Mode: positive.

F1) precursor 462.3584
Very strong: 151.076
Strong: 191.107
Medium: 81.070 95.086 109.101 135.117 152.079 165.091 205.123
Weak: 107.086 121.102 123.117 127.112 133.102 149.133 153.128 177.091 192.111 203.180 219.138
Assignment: C28H48NO4+; most likely C28H44O4 as [M+NH4]+. No structure assigned. Class: Prenol lipids. Confidence 0.99. Observed at 322 s.
Peak assignments: 81.070 C6H9+ | 95.086 C7H11+ | 107.086 C8H11+ | 109.101 C8H13+ | 123.117 C9H15+ | 135.117 C10H15+ | 151.076 C9H11O2+ | 153.128 C10H17O+ | 165.091 C10H13O2+ | 177.091 C11H13O2+ | 191.107 C12H15O2+ | 205.123 C13H17O2+

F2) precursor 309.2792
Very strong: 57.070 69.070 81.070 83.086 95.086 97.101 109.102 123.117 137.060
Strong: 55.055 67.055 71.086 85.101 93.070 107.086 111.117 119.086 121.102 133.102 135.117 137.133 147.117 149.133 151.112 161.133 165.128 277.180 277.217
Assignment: Ion formula C20H37O2+; adduct and structure open. Class: Fatty Acyls. Confidence 1.00. Observed at 323 s.
Peak assignments: 55.055 C4H7+ | 57.070 C4H9+ | 67.055 C5H7+ | 69.070 C5H9+ | 71.086 C5H11+ | 81.070 C6H9+ | 83.086 C6H11+ | 85.101 C6H13+ | 93.070 C7H9+ | 95.086 C7H11+ | 97.101 C7H13+ | 107.086 C8H11+ | 109.102 C8H13+ | 111.117 C8H15+ | 119.086 C9H11+ | 121.102 C9H13+ | 123.117 C9H15+ | 133.102 C10H13+ | 135.117 C10H15+ | 137.133 C10H17+ | 147.117 C11H15+ | 149.133 C11H17+ | 151.112 C10H15O+ | 161.133 C12H17+ | 165.128 C11H17O+

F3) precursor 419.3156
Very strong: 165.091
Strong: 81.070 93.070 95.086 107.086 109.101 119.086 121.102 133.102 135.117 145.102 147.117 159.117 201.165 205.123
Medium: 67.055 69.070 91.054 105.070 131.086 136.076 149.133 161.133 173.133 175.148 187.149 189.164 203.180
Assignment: Ion formula C26H43O4+; adduct and structure open. Confidence 0.99. Observed at 331 s.
Peak assignments: 67.055 C5H7+ | 69.070 C5H9+ | 81.070 C6H9+ | 91.054 C7H7+ | 93.070 C7H9+ | 95.086 C7H11+ | 105.070 C8H9+ | 107.086 C8H11+ | 109.101 C8H13+ | 119.086 C9H11+ | 121.102 C9H13+ | 131.086 C10H11+ | 133.102 C10H13+ | 135.117 C10H15+ | 145.102 C11H13+ | 147.117 C11H15+ | 149.133 C11H17+ | 159.117 C12H15+ | 161.133 C12H17+ | 165.091 C10H13O2+ | 173.133 C13H17+ | 175.148 C13H19+ | 187.149 C14H19+ | 189.164 C14H21+ | 201.165 C15H21+ | 203.180 C15H23+ | 205.123 C13H17O2+

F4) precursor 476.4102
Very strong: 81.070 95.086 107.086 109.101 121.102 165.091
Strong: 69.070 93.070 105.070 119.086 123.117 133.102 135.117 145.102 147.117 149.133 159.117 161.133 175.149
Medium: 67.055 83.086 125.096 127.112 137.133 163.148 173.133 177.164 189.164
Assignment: C30H54NO3+; most likely C30H50O3 as [M+NH4]+. No structure assigned. Class: Prenol lipids. Confidence 0.95. Observed at 342 s.
Peak assignments: 67.055 C5H7+ | 69.070 C5H9+ | 81.070 C6H9+ | 83.086 C6H11+ | 93.070 C7H9+ | 95.086 C7H11+ | 105.070 C8H9+ | 107.086 C8H11+ | 109.101 C8H13+ | 119.086 C9H11+ | 121.102 C9H13+ | 123.117 C9H15+ | 125.096 C8H13O+ | 127.112 C8H15O+ | 133.102 C10H13+ | 135.117 C10H15+ | 137.133 C10H17+ | 145.102 C11H13+ | 147.117 C11H15+ | 149.133 C11H17+ | 159.117 C12H15+ | 161.133 C12H17+ | 163.148 C12H19+ | 165.091 C10H13O2+ | 173.133 C13H17+ | 175.149 C13H19+ | 177.164 C13H21+ | 189.164 C14H21+

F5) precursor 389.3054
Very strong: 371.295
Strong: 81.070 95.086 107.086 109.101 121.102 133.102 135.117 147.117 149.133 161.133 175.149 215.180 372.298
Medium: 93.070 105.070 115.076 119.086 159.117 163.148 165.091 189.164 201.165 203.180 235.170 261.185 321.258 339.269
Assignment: Ion formula C25H41O3+; adduct and structure open. Class: Steroids and steroid derivatives. Confidence 1.00. Observed at 322 s.
Peak assignments: 81.070 C6H9+ | 93.070 C7H9+ | 95.086 C7H11+ | 105.070 C8H9+ | 107.086 C8H11+ | 109.101 C8H13+ | 115.076 C6H11O2+ | 119.086 C9H11+ | 121.102 C9H13+ | 133.102 C10H13+ | 135.117 C10H15+ | 147.117 C11H15+ | 149.133 C11H17+ | 159.117 C12H15+ | 161.133 C12H17+ | 163.148 C12H19+ | 165.091 C10H13O2+ | 175.149 C13H19+ | 189.164 C14H21+ | 201.165 C15H21+ | 203.180 C15H23+ | 215.180 C16H23+ | 235.170 C15H23O2+ | 261.185 C17H25O2+ | 321.258 C24H33+ | 339.269 C24H35O+ | 371.295 C25H39O2+
Ranked candidates for C25H42O4 [M+H-H2O]+: Methyl Deoxycholate, COC(=O)CCC(C)C1CCC2C3CCC4CC(O)CCC4(C)C3CC(O)C12C 0.23 | COC1CCC2(C)C(CCC3C2CC(O)C2(C)C(C(C)CCC(=O)O)CCC32)C1 0.03 | not listed 0.74

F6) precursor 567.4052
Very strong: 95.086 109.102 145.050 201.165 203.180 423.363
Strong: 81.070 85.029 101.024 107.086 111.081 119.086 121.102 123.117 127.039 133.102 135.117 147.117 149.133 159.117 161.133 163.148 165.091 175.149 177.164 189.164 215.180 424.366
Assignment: Ion formula C36H55O5+; adduct and structure open. Class: Prenol lipids. Confidence 0.97. Observed at 337 s.
Peak assignments: 81.070 C6H9+ | 85.029 C4H5O2+ | 95.086 C7H11+ | 101.024 C4H5O3+ | 107.086 C8H11+ | 109.102 C8H13+ | 111.081 C7H11O+ | 119.086 C9H11+ | 121.102 C9H13+ | 123.117 C9H15+ | 127.039 C6H7O3+ | 133.102 C10H13+ | 135.117 C10H15+ | 145.050 C6H9O4+ | 147.117 C11H15+ | 149.133 C11H17+ | 159.117 C12H15+ | 161.133 C12H17+ | 163.148 C12H19+ | 165.091 C10H13O2+ | 175.149 C13H19+ | 177.164 C13H21+ | 189.164 C14H21+ | 201.165 C15H21+ | 203.180 C15H23+ | 215.180 C16H23+ | 423.363 C30H47O+

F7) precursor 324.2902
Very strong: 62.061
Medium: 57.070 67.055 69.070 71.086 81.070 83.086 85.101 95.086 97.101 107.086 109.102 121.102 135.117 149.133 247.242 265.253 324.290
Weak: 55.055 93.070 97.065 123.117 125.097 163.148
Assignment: Lipid NAE 18:2 (C20H37NO2, [M+H]+); chains and positions are not fixed. Confidence 0.95. Observed at 325 s.
Peak assignments: 55.055 C4H7+ | 57.070 C4H9+ | 62.061 C2H8NO+ | 67.055 C5H7+ | 69.070 C5H9+ | 71.086 C5H11+ | 81.070 C6H9+ | 83.086 C6H11+ | 85.101 C6H13+ | 93.070 C7H9+ | 95.086 C7H11+ | 97.101 C7H13+ | 107.086 C8H11+ | 109.102 C8H13+ | 121.102 C9H13+ | 135.117 C10H15+ | 149.133 C11H17+ | 163.148 C12H19+ | 247.242 C18H31+ | 265.253 C18H33O+ | 324.290 C20H38NO2+ (precursor)

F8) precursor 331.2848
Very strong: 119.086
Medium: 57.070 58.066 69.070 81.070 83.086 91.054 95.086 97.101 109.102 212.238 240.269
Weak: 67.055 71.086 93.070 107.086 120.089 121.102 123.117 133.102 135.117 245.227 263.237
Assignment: C19H39O4+; most likely C19H38O4 as [M+H]+. No structure assigned. Class: Fatty Acyls. Confidence 0.97. Observed at 324 s.
Peak assignments: 57.070 C4H9+ | 67.055 C5H7+ | 69.070 C5H9+ | 81.070 C6H9+ | 83.086 C6H11+ | 91.054 C7H7+ | 95.086 C7H11+ | 97.101 C7H13+ | 109.102 C8H13+ | 119.086 C9H11+ | 245.227 C18H29+
Ranked candidates for C19H38O4 [M+H]+: methyl 9,10-dihydroxyoctadecanoate, CCCCCCCCC(O)C(O)CCCCCCCC(=O)OC 0.10 | not listed 0.90

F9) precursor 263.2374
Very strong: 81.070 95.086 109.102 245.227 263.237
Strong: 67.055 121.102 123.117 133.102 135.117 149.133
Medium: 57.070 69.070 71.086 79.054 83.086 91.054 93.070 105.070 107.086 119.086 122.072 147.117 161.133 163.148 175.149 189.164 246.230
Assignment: C18H30O, seen as [M+H]+. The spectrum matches 2,4,6-Tri-tert-butylphenol, CC(C)(C)c1cc(C(C)(C)C)c(O)c(C(C)(C)C)c1 (MSI level 2). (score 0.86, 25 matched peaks). Observed at 334 s.
Peak assignments: 57.070 C4H9+ | 67.055 C5H7+ | 69.070 C5H9+ | 79.054 C6H7+ | 81.070 C6H9+ | 83.086 C6H11+ | 91.054 C7H7+ | 93.070 C7H9+ | 95.086 C7H11+ | 105.070 C8H9+ | 107.086 C8H11+ | 109.102 C8H13+ | 119.086 C9H11+ | 121.102 C9H13+ | 123.117 C9H15+ | 133.102 C10H13+ | 135.117 C10H15+ | 147.117 C11H15+ | 149.133 C11H17+ | 161.133 C12H17+ | 163.148 C12H19+ | 175.149 C13H19+ | 189.164 C14H21+ | 245.227 C18H29+ | 263.237 C18H31O+ (precursor)

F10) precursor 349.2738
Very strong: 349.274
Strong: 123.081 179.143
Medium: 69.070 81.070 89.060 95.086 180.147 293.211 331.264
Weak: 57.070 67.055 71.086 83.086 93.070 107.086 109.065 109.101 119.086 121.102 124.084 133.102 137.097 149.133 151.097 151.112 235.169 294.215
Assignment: Ion formula C22H37O3+; adduct and structure open. Confidence 0.98. Observed at 339 s.
Peak assignments: 57.070 C4H9+ | 67.055 C5H7+ | 69.070 C5H9+ | 71.086 C5H11+ | 81.070 C6H9+ | 83.086 C6H11+ | 93.070 C7H9+ | 95.086 C7H11+ | 107.086 C8H11+ | 109.065 C7H9O+ | 109.101 C8H13+ | 119.086 C9H11+ | 121.102 C9H13+ | 123.081 C8H11O+ | 133.102 C10H13+ | 137.097 C9H13O+ | 149.133 C11H17+ | 151.112 C10H15O+ | 179.143 C12H19O+ | 235.169 C15H23O2+ | 293.211 C18H29O3+ | 331.264 C22H35O2+ | 349.274 C22H37O3+ (precursor)

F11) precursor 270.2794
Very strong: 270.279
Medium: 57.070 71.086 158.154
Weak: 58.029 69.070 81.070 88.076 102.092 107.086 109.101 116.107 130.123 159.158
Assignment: C17H36NO+; most likely C17H35NO as [M+H]+. No structure assigned. Confidence 0.94. Observed at 341 s.
Peak assignments: 57.070 C4H9+ | 58.029 C2H4NO+ | 69.070 C5H9+ | 71.086 C5H11+ | 81.070 C6H9+ | 88.076 C4H10NO+ | 102.092 C5H12NO+ | 107.086 C8H11+ | 109.101 C8H13+ | 116.107 C6H14NO+ | 130.123 C7H16NO+ | 158.154 C9H20NO+ | 270.279 C17H36NO+ (precursor)
Ranked candidates for C17H35NO [M+H]+: N,N-bis(2-ethylhexyl)formamide, CCCCC(CC)CN(C=O)CC(CC)CCCC 0.28 | N,N-dioctylformamide, CCCCCCCCN(C=O)CCCCCCCC 0.06 | N-octylnonanamide, CCCCCCCCNC(=O)CCCCCCCC 0.04 | not listed 0.62

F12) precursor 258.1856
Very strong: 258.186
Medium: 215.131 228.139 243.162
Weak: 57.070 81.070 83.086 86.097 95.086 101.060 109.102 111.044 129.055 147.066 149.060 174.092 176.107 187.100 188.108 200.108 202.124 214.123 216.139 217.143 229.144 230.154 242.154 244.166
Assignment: Ion formula C17H24NO+; adduct and structure open. Confidence 0.99. Observed at 323 s.
Peak assignments: 57.070 C4H9+ | 81.070 C6H9+ | 83.086 C6H11+ | 86.097 C5H12N+ | 95.086 C7H11+ | 109.102 C8H13+ | 174.092 C11H12NO+ | 176.107 C11H14NO+ | 187.100 C12H13NO+• | 188.108 C12H14NO+ | 200.108 C13H14NO+ | 202.124 C13H16NO+ | 214.123 C14H16NO+ | 215.131 C14H17NO+• | 216.139 C14H18NO+ | 228.139 C15H18NO+ | 230.154 C15H20NO+ | 242.154 C16H20NO+ | 243.162 C16H21NO+• | 258.186 C17H24NO+ (precursor)

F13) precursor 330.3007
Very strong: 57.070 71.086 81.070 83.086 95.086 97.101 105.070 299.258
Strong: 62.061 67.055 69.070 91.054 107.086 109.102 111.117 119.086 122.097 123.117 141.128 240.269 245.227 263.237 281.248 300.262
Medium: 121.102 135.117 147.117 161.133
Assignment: Ion formula C19H40NO3+; adduct and structure open. Confidence 1.00. Observed at 343 s.
Peak assignments: 57.070 C4H9+ | 67.055 C5H7+ | 69.070 C5H9+ | 71.086 C5H11+ | 81.070 C6H9+ | 83.086 C6H11+ | 91.054 C7H7+ | 95.086 C7H11+ | 97.101 C7H13+ | 105.070 C8H9+ | 107.086 C8H11+ | 109.102 C8H13+ | 111.117 C8H15+ | 119.086 C9H11+ | 121.102 C9H13+ | 123.117 C9H15+ | 135.117 C10H15+ | 141.128 C9H17O+ | 147.117 C11H15+ | 161.133 C12H17+ | 240.269 C16H34N+ | 245.227 C18H29+ | 263.237 C18H31O+ | 281.248 C18H33O2+ | 299.258 C18H35O3+

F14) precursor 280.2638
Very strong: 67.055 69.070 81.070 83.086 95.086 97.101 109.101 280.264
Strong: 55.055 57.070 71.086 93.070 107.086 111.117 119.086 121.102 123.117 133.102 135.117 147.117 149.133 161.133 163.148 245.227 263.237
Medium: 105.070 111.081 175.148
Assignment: Ion formula C18H34NO+; adduct and structure open. Class: Fatty Acyls. Confidence 1.00. Observed at 332 s.
Peak assignments: 55.055 C4H7+ | 57.070 C4H9+ | 67.055 C5H7+ | 69.070 C5H9+ | 71.086 C5H11+ | 81.070 C6H9+ | 83.086 C6H11+ | 93.070 C7H9+ | 95.086 C7H11+ | 97.101 C7H13+ | 105.070 C8H9+ | 107.086 C8H11+ | 109.101 C8H13+ | 111.081 C7H11O+ | 111.117 C8H15+ | 119.086 C9H11+ | 121.102 C9H13+ | 123.117 C9H15+ | 133.102 C10H13+ | 135.117 C10H15+ | 147.117 C11H15+ | 149.133 C11H17+ | 163.148 C12H19+ | 245.227 C18H29+ | 263.237 C18H31O+ | 280.264 C18H34NO+ (precursor)

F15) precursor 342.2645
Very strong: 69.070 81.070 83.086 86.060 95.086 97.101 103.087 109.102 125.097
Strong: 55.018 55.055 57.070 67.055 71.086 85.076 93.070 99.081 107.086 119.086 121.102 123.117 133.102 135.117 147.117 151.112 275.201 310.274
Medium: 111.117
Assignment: Ion formula C19H36NO4+; adduct and structure open. Confidence 0.99. Observed at 328 s.
Peak assignments: 55.018 C3H3O+ | 55.055 C4H7+ | 57.070 C4H9+ | 67.055 C5H7+ | 69.070 C5H9+ | 71.086 C5H11+ | 81.070 C6H9+ | 83.086 C6H11+ | 93.070 C7H9+ | 95.086 C7H11+ | 97.101 C7H13+ | 99.081 C6H11O+ | 107.086 C8H11+ | 109.102 C8H13+ | 111.117 C8H15+ | 119.086 C9H11+ | 121.102 C9H13+ | 123.117 C9H15+ | 125.097 C8H13O+ | 133.102 C10H13+ | 135.117 C10H15+ | 147.117 C11H15+ | 151.112 C10H15O+ | 275.201 C18H27O2+

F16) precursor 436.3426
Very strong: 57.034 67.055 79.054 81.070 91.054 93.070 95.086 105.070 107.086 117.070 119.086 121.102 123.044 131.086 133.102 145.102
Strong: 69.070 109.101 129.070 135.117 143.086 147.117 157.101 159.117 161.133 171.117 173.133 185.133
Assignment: Ion formula C26H46NO4+; adduct and structure open. Confidence 0.99. Observed at 330 s.
Peak assignments: 57.034 C3H5O+ | 67.055 C5H7+ | 69.070 C5H9+ | 79.054 C6H7+ | 81.070 C6H9+ | 91.054 C7H7+ | 93.070 C7H9+ | 95.086 C7H11+ | 105.070 C8H9+ | 107.086 C8H11+ | 109.101 C8H13+ | 117.070 C9H9+ | 119.086 C9H11+ | 121.102 C9H13+ | 123.044 C7H7O2+ | 129.070 C10H9+ | 131.086 C10H11+ | 133.102 C10H13+ | 135.117 C10H15+ | 143.086 C11H11+ | 145.102 C11H13+ | 147.117 C11H15+ | 157.101 C12H13+ | 159.117 C12H15+ | 161.133 C12H17+ | 171.117 C13H15+ | 173.133 C13H17+ | 185.133 C14H17+

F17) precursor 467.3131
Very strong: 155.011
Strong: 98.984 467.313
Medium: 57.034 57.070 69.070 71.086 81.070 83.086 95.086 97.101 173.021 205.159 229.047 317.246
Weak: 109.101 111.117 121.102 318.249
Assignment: C28H44NaO4+; most likely C28H44O4 as [M+Na]+. No structure assigned. Class: Prenol lipids. Another ion of the same compound would help confirm this. Confidence 0.91. Observed at 323 s.
Peak assignments: 57.034 C3H5O+ | 57.070 C4H9+ | 69.070 C5H9+ | 71.086 C5H11+ | 81.070 C6H9+ | 83.086 C6H11+ | 95.086 C7H11+ | 97.101 C7H13+ | 109.101 C8H13+ | 173.021 C8H6NaO3+ | 205.159 C14H21O+ | 229.047 C11H10NaO4+ | 317.246 C19H34NaO2+ | 467.313 C28H44NaO4+ (precursor)

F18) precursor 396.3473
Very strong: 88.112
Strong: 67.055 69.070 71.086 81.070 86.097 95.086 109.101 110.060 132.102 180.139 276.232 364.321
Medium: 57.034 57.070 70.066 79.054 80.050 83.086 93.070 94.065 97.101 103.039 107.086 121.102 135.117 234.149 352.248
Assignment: Ion formula C24H46NO3+; adduct and structure open. Confidence 0.97. Observed at 338 s.
Peak assignments: 57.034 C3H5O+ | 57.070 C4H9+ | 67.055 C5H7+ | 69.070 C5H9+ | 70.066 C4H8N+ | 71.086 C5H11+ | 79.054 C6H7+ | 80.050 C5H6N+ | 81.070 C6H9+ | 83.086 C6H11+ | 86.097 C5H12N+ | 88.112 C5H14N+ | 93.070 C7H9+ | 94.065 C6H8N+ | 95.086 C7H11+ | 97.101 C7H13+ | 103.039 C4H7O3+ | 107.086 C8H11+ | 109.101 C8H13+ | 110.060 C6H8NO+ | 121.102 C9H13+ | 132.102 C6H14NO2+ | 135.117 C10H15+ | 180.139 C11H18NO+ | 364.321 C23H42NO2+

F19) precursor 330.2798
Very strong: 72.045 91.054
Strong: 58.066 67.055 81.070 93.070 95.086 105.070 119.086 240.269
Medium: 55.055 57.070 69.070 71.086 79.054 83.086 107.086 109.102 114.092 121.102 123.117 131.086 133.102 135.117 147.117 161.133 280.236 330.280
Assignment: Ion formula C22H36NO+; adduct and structure open. Confidence 0.99. Observed at 336 s.
Peak assignments: 55.055 C4H7+ | 57.070 C4H9+ | 58.066 C3H8N+ | 67.055 C5H7+ | 69.070 C5H9+ | 71.086 C5H11+ | 72.045 C3H6NO+ | 79.054 C6H7+ | 81.070 C6H9+ | 83.086 C6H11+ | 91.054 C7H7+ | 93.070 C7H9+ | 95.086 C7H11+ | 105.070 C8H9+ | 107.086 C8H11+ | 109.102 C8H13+ | 114.092 C6H12NO+ | 119.086 C9H11+ | 121.102 C9H13+ | 123.117 C9H15+ | 131.086 C10H11+ | 133.102 C10H13+ | 135.117 C10H15+ | 147.117 C11H15+ | 161.133 C12H17+ | 330.280 C22H36NO+ (precursor)

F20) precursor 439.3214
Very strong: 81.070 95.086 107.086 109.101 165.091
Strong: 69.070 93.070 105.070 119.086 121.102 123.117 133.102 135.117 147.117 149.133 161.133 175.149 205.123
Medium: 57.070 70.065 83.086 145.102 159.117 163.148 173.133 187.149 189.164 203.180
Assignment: The ion is best explained as C29H43O3+. Observed at 342 s.
Peak assignments: 57.070 C4H9+ | 69.070 C5H9+ | 81.070 C6H9+ | 83.086 C6H11+ | 93.070 C7H9+ | 95.086 C7H11+ | 105.070 C8H9+ | 107.086 C8H11+ | 109.101 C8H13+ | 119.086 C9H11+ | 121.102 C9H13+ | 123.117 C9H15+ | 133.102 C10H13+ | 135.117 C10H15+ | 145.102 C11H13+ | 147.117 C11H15+ | 149.133 C11H17+ | 159.117 C12H15+ | 161.133 C12H17+ | 163.148 C12H19+ | 165.091 C10H13O2+ | 173.133 C13H17+ | 175.149 C13H19+ | 187.149 C14H19+ | 189.164 C14H21+ | 203.180 C15H23+ | 205.123 C13H17O2+

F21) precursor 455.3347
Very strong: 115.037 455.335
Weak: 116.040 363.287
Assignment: C24H48NaO6+; most likely C24H48O6 as [M+Na]+. No structure assigned. Confidence 0.99. Observed at 326 s.
Peak assignments: 115.037 C3H8NaO3+ | 363.287 C21H40NaO3+ | 455.335 C24H48NaO6+ (precursor)

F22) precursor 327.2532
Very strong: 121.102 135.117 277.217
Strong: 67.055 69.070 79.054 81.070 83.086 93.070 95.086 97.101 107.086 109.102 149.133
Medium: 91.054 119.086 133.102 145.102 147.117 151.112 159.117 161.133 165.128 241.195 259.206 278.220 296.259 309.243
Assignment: Ion formula C19H35O4+; adduct and structure open. Confidence 1.00. Observed at 327 s.
Peak assignments: 67.055 C5H7+ | 69.070 C5H9+ | 79.054 C6H7+ | 81.070 C6H9+ | 83.086 C6H11+ | 91.054 C7H7+ | 93.070 C7H9+ | 95.086 C7H11+ | 97.101 C7H13+ | 107.086 C8H11+ | 109.102 C8H13+ | 119.086 C9H11+ | 121.102 C9H13+ | 133.102 C10H13+ | 135.117 C10H15+ | 145.102 C11H13+ | 147.117 C11H15+ | 149.133 C11H17+ | 151.112 C10H15O+ | 159.117 C12H15+ | 161.133 C12H17+ | 165.128 C11H17O+ | 241.195 C18H25+ | 259.206 C18H27O+ | 277.217 C18H29O2+ | 309.243 C19H33O3+

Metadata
Organism or sample type: Mus musculus
Mass spectrometer: Q-Exactive
Material: feces
Study: assorted dataset
